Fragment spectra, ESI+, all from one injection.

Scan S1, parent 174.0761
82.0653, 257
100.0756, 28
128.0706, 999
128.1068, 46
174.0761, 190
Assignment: Ion C7H12NO4+, likely [M+H]+ of C7H11NO4; structure open. (p = 0.97). Retention 3.2 min.
Fragment ions: 82.0653 = C5H8N+ loss of C2H4O4; 128.0706 = C6H10NO2+ loss of CH2O2; 174.0761 = C7H12NO4+ (precursor)

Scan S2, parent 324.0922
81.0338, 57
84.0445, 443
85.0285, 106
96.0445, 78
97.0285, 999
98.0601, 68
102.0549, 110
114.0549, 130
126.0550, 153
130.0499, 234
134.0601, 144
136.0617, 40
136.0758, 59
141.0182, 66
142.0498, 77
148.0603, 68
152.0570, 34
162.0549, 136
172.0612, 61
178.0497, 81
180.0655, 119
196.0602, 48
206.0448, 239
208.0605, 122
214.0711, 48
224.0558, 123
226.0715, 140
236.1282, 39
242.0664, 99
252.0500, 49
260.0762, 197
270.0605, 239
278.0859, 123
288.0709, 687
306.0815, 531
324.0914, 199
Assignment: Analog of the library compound (O=CC(NC(CCC(=O)O)C(=O)O)C(O)C(O)C(O)CO); mass difference +13.9793, +O -H2. That gives C11H17NO10 ([M+H]+). Treat the relationship as a lead only. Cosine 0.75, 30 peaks. Retention 3.3 min.
Fragment ions: 84.0445 = C4H6NO+; 85.0285 = C4H5O2+; 97.0285 = C5H5O2+; 102.0549 = C4H8NO2+; 114.0549 = C5H8NO2+; 126.0550 = C6H8NO2+; 130.0499 = C5H8NO3+; 136.0758 = C8H10NO+; 141.0182 = C6H5O4+; 142.0498 = C6H8NO3+; 148.0603 = C5H10NO4+; 172.0612 = C7H10NO4+; 178.0497 = C9H8NO3+; 180.0655 = C9H10NO3+; 196.0602 = C9H10NO4+; 206.0448 = C10H8NO4+; 208.0605 = C10H10NO4+; 214.0711 = C9H12NO5+; 224.0558 = C10H10NO5+; 226.0715 = C10H12NO5+ loss of CH6O5; 242.0664 = C10H12NO6+ loss of CH6O4; 252.0500 = C11H10NO6+ loss of H8O4; 260.0762 = C10H14NO7+ loss of CH2O2 + H2O; 270.0605 = C11H12NO7+ loss of 3 H2O; 278.0859 = C10H16NO8+ loss of CH2O2; 288.0709 = C11H14NO8+ loss of 2 H2O; 306.0815 = C11H16NO9+ loss of H2O; 324.0914 = C11H18NO10+ (precursor)

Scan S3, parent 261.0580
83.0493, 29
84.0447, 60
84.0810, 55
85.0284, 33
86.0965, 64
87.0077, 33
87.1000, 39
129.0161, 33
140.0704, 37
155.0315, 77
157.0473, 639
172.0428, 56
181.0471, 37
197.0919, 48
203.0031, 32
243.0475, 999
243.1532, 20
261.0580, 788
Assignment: Ion C8H14NaO8+, likely [M+Na]+ of C8H14O8; structure open. (p = 0.96). Retention 2.9 min.
Candidates for C8H14O8 [M+Na]+, with the chance of each: 3-Deoxy-manno-oct-2-ulosonic acid, O=C(O)C1(O)CC(O)C(O)C(C(O)CO)O1, p=0.29; O=C(O)C1(O)CC(O)C(C(O)C(O)CO)O1, p=0.04; CC(O)C(O)C(O)C(O)C(O)C(=O)C(=O)O (in silico), p=0.03; something else, p=0.64
Fragment ions: 155.0315 = C5H8NaO4+; 157.0473 = C5H10NaO4+; 243.0475 = C8H12NaO7+ loss of H2O; 261.0580 = C8H14NaO8+ (precursor)

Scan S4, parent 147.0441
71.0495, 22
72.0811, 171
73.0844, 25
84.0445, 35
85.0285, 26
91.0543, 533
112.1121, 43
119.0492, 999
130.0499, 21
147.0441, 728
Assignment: Ion formula C9H7O2+; adduct and structure open. (p = 1.00). Retention 2.9 min.
Fragment ions: 91.0543 = C7H7+ loss of C2O2; 119.0492 = C8H7O+ loss of CO; 147.0441 = C9H7O2+ (precursor)

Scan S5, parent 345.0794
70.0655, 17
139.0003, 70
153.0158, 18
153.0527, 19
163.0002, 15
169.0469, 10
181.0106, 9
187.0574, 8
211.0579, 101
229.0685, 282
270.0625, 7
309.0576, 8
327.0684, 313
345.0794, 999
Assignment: Ion C12H18NaO10+, likely [M+Na]+ of C12H18O10; structure open. (p = 0.98). Retention 2.9 min.
Candidates for C12H18O10 [M+Na]+, with the chance of each: Lepidimoic acid, CC1OC(O)C(OC2OC(C(=O)O)=CC(O)C2O)C(O)C1O, p=0.37; CC(O)C(O)C(O)C(C=O)OC1OC(C(=O)O)=CC(O)C1O, p=0.14; CC(O)C1OC(O)C(OC2OC(C(=O)O)=CC(O)C2O)C1O, p=0.04; something else, p=0.45
Fragment ions: 139.0003 = C4H4NaO4+; 153.0158 = C5H6NaO4+; 153.0527 = C6H10NaO3+; 163.0002 = C6H4NaO4+; 211.0579 = C8H12NaO5+; 229.0685 = C8H14NaO6+; 327.0684 = C12H16NaO9+ loss of H2O; 345.0794 = C12H18NaO10+ (precursor)

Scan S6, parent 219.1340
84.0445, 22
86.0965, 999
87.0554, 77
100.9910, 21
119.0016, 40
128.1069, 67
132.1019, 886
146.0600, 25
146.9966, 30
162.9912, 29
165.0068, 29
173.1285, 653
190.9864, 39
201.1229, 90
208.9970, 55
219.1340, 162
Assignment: Level 3: C9H18N2O4 | [M+H]+ | Serylleucine or isomer | O=C(O)C(CC(C)C)NC(=O)C(N)CO. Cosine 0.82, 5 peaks. Retention 2.8 min.
Fragment ions: 86.0965 = C5H12N+; 87.0554 = C3H7N2O+; 132.1019 = C6H14NO2+ loss of C3H5NO2; 173.1285 = C8H17N2O2+ loss of CH2O2; 201.1229 = C9H17N2O3+ loss of H2O; 219.1340 = C9H19N2O4+ (precursor)

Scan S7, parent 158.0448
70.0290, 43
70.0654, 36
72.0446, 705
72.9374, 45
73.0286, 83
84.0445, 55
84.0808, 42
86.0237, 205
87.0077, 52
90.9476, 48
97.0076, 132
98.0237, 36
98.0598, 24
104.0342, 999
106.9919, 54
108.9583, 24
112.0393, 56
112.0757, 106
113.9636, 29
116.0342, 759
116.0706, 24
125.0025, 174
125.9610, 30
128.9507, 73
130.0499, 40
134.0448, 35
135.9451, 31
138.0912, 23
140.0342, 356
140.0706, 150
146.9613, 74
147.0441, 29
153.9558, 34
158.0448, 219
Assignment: Ion formula C6H8NO4+; adduct and structure open. (p = 0.96). Retention 3.0 min.
Fragment ions: 70.0290 = C3H4NO+ loss of C3H4O3; 72.0446 = C3H6NO+ loss of C3H2O3; 73.0286 = C3H5O2+ loss of C3H3NO2; 84.0445 = C4H6NO+ loss of C2H2O3; 86.0237 = C3H4NO2+ loss of C3H4O2; 87.0077 = C3H3O3+ loss of C3H5NO; 104.0342 = C3H6NO3+ loss of C3H2O; 112.0393 = C5H6NO2+ loss of CH2O2; 116.0342 = C4H6NO3+ loss of C2H2O; 130.0499 = C5H8NO3+ loss of CO; 140.0342 = C6H6NO3+ loss of H2O; 158.0448 = C6H8NO4+ (precursor)

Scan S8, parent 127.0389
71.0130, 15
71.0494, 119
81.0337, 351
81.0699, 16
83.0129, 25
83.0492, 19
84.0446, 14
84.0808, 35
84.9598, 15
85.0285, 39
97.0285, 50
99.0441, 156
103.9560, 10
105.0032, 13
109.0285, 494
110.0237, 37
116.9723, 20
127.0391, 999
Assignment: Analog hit: a known compound | Cc1cc(O)c(C)o1 | [M+H]+ | delta +13.9793 | +O -H2. Formula C6H6O3, [M+H]+. Treat the relationship as a lead only. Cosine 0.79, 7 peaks. Retention 3.0 min.
Fragment ions: 71.0130 = C3H3O2+ loss of C3H4O; 71.0494 = C4H7O+ loss of C2O2; 81.0337 = C5H5O+ loss of CH2O2; 83.0129 = C4H3O2+ loss of C2H4O; 85.0285 = C4H5O2+ loss of C2H2O; 99.0441 = C5H7O2+ loss of CO; 109.0285 = C6H5O2+ loss of H2O; 127.0391 = C6H7O3+ (precursor)

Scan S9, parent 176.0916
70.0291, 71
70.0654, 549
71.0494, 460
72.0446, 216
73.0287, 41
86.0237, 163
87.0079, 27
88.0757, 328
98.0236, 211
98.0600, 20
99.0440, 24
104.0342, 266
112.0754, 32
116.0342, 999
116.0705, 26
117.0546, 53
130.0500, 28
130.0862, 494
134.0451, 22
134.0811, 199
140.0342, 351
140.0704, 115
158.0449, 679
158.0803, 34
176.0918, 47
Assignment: Ion C7H14NO4+, likely [M+H]+ of C7H13NO4; structure open. (p = 0.97). Retention 3.1 min.
Fragment ions: 70.0291 = C3H4NO+; 70.0654 = C4H8N+; 71.0494 = C4H7O+; 72.0446 = C3H6NO+; 73.0287 = C3H5O2+; 86.0237 = C3H4NO2+ loss of C4H10O2; 88.0757 = C4H10NO+ loss of C3H4O3; 98.0236 = C4H4NO2+ loss of C3H10O2; 104.0342 = C3H6NO3+ loss of C4H8O; 116.0342 = C4H6NO3+ loss of C3H8O; 117.0546 = C5H9O3+ loss of C2H5NO; 130.0862 = C6H12NO2+ loss of CH2O2; 134.0811 = C5H12NO3+ loss of C2H2O; 140.0704 = C7H10NO2+ loss of 2 H2O; 176.0918 = C7H14NO4+ (precursor)

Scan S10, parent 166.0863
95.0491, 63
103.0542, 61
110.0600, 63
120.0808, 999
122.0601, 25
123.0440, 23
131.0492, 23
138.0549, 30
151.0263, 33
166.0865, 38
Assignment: Ion formula C9H12NO2+; adduct and structure open. (p = 1.00). Retention 3.2 min.
Fragment ions: 95.0491 = C6H7O+ loss of C3H5NO; 103.0542 = C8H7+ loss of CH5NO2; 110.0600 = C6H8NO+ loss of C3H4O; 120.0808 = C8H10N+ loss of CH2O2; 166.0865 = C9H12NO2+ (precursor)

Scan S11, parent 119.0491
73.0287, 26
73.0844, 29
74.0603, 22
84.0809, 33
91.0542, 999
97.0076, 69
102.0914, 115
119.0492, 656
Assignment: Ion formula C8H7O+; adduct and structure open. Possibly formed in the source. (p = 0.98). Retention 3.0 min.
Fragment ions: 91.0542 = C7H7+ loss of CO; 119.0492 = C8H7O+ (precursor)

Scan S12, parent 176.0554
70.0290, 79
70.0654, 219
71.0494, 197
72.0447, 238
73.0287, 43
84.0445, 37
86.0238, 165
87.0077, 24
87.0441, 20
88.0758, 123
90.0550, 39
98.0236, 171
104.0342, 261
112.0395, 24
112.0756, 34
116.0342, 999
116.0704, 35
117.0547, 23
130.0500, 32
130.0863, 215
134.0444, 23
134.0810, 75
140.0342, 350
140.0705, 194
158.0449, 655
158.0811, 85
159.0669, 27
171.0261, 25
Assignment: Ion formula C6H10NO5+; adduct and structure open. (p = 1.00). Retention 3.0 min.
Fragment ions: 70.0290 = C3H4NO+; 70.0654 = C4H8N+; 71.0494 = C4H7O+; 72.0447 = C3H6NO+; 73.0287 = C3H5O2+; 86.0238 = C3H4NO2+ loss of C3H6O3; 88.0758 = C4H10NO+ loss of C2O4; 98.0236 = C4H4NO2+ loss of C2H6O3; 104.0342 = C3H6NO3+ loss of C3H4O2; 116.0342 = C4H6NO3+ loss of C2H4O2; 140.0342 = C6H6NO3+ loss of 2 H2O; 158.0449 = C6H8NO4+ loss of H2O

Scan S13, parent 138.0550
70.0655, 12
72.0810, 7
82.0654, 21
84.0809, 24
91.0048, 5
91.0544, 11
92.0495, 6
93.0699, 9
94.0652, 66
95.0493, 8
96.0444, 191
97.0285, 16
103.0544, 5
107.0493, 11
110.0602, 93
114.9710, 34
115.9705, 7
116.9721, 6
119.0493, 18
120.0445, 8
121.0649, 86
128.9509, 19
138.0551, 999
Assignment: Ion formula C7H8NO2+; adduct and structure open. Possibly formed in the source. (p = 0.99). Retention 2.9 min.
Fragment ions: 82.0654 = C5H8N+ loss of C2O2; 94.0652 = C6H8N+ loss of CO2; 95.0493 = C6H7O+ loss of HNCO; 96.0444 = C5H6NO+ loss of C2H2O; 97.0285 = C5H5O2+ loss of C2H3N; 110.0602 = C6H8NO+ loss of CO; 120.0445 = C7H6NO+ loss of H2O; 138.0551 = C7H8NO2+ (precursor)

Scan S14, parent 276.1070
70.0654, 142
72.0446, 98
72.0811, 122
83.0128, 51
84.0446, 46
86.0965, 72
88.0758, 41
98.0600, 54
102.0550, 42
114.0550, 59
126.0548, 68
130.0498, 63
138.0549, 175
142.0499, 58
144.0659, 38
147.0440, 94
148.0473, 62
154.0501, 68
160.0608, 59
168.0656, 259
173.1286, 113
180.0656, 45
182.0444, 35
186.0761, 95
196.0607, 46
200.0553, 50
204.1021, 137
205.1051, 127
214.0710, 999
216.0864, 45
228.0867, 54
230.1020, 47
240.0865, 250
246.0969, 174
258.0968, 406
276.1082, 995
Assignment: Ion formula C11H18NO7+; adduct and structure open. (p = 0.95). Retention 3.0 min.
Fragment ions: 70.0654 = C4H8N+; 72.0446 = C3H6NO+; 72.0811 = C4H10N+; 83.0128 = C4H3O2+; 84.0446 = C4H6NO+; 86.0965 = C5H12N+; 88.0758 = C4H10NO+; 98.0600 = C5H8NO+; 102.0550 = C4H8NO2+; 114.0550 = C5H8NO2+; 126.0548 = C6H8NO2+; 130.0498 = C5H8NO3+; 138.0549 = C7H8NO2+; 142.0499 = C6H8NO3+; 147.0440 = C9H7O2+; 154.0501 = C7H8NO3+; 160.0608 = C6H10NO4+; 168.0656 = C8H10NO3+; 180.0656 = C9H10NO3+ loss of C2H8O4; 186.0761 = C8H12NO4+ loss of C3H6O3; 196.0607 = C9H10NO4+ loss of C2H8O3; 200.0553 = C8H10NO5+ loss of C3H8O2; 214.0710 = C9H12NO5+ loss of C2H6O2; 216.0864 = C9H14NO5+ loss of C2H4O2; 228.0867 = C10H14NO5+ loss of CH4O2; 230.1020 = C10H16NO5+ loss of CH2O2; 240.0865 = C11H14NO5+ loss of 2 H2O; 246.0969 = C10H16NO6+ loss of CH2O; 258.0968 = C11H16NO6+ loss of H2O; 276.1082 = C11H18NO7+ (precursor)

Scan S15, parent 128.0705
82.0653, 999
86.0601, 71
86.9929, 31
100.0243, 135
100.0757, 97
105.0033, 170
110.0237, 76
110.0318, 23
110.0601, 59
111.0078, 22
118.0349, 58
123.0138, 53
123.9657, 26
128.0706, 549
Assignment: Ion formula C6H10NO2+; adduct and structure open. (p = 0.97). Retention 3.2 min.
Fragment ions: 82.0653 = C5H8N+ loss of CH2O2; 86.0601 = C4H8NO+ loss of C2H2O; 100.0757 = C5H10NO+ loss of CO; 110.0601 = C6H8NO+ loss of H2O; 128.0706 = C6H10NO2+ (precursor)

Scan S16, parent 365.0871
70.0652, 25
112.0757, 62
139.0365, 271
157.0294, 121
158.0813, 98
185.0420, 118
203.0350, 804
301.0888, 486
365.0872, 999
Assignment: Ion C12H22NaO9S+, likely [M+Na]+ of C12H22O9S; structure open. Class: Fatty Acyls. (p = 0.96). Retention 3.0 min.
Candidates for C12H22O9S [M+Na]+, with the chance of each: C[S+]([O-])CCCC(OC1OC(CO)C(O)C(O)C1O)C(=O)O (in silico), p=0.11; something else, p=0.89
Fragment ions: 139.0365 = C5H8NaO3+; 203.0350 = C6H12NaO4S+; 301.0888 = C11H18NaO8+ loss of CH4OS; 365.0872 = C12H22NaO9S+ (precursor)

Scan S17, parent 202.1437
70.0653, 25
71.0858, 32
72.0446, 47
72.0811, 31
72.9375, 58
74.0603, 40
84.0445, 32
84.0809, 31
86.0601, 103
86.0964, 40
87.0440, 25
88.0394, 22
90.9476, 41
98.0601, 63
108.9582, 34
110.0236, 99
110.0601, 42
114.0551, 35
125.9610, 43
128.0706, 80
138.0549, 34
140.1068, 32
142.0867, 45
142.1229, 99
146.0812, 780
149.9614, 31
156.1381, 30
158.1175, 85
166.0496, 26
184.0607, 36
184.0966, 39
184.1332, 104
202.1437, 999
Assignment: Ion formula C10H20NO3+; adduct and structure open. (p = 1.00). Retention 2.8 min.
Fragment ions: 71.0858 = C5H11+; 72.0446 = C3H6NO+; 74.0603 = C3H8NO+; 84.0445 = C4H6NO+; 86.0601 = C4H8NO+; 86.0964 = C5H12N+; 98.0601 = C5H8NO+; 110.0601 = C6H8NO+ loss of C4H12O2; 114.0551 = C5H8NO2+ loss of C5H12O; 128.0706 = C6H10NO2+ loss of C4H10O; 140.1068 = C8H14NO+ loss of C2H6O2; 142.0867 = C7H12NO2+ loss of C3H8O; 142.1229 = C8H16NO+ loss of C2H4O2; 146.0812 = C6H12NO3+ loss of C4H8; 158.1175 = C8H16NO2+ loss of C2H4O; 184.1332 = C10H18NO2+ loss of H2O; 202.1437 = C10H20NO3+ (precursor)

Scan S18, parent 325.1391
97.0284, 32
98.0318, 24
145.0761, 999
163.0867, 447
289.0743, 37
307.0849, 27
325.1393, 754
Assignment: Ion C15H21N2O6+, likely [M+H]+ of C15H20N2O6; structure open. Class: Organooxygen compounds. (p = 0.99). Retention 3.4 min.
Candidates for C15H20N2O6 [M+H]+, with the chance of each: Cc1ccc2nc(COC3OC(CO)C(O)C(O)C3O)[nH]c2c1 (in silico), p=0.14; something else, p=0.86
Fragment ions: 145.0761 = C9H9N2+; 163.0867 = C9H11N2O+; 325.1393 = C15H21N2O6+ (precursor)

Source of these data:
Organism or sample type: Solanum lycopersicum
Mass spectrometer: Q Exactive
Study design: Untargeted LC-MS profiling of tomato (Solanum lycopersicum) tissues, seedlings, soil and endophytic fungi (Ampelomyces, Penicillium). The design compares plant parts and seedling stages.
Material: Leaves
Method: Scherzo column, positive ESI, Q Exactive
Extract: methanol-water (1:1)
Title: Tomato Endophyte Positive Mode
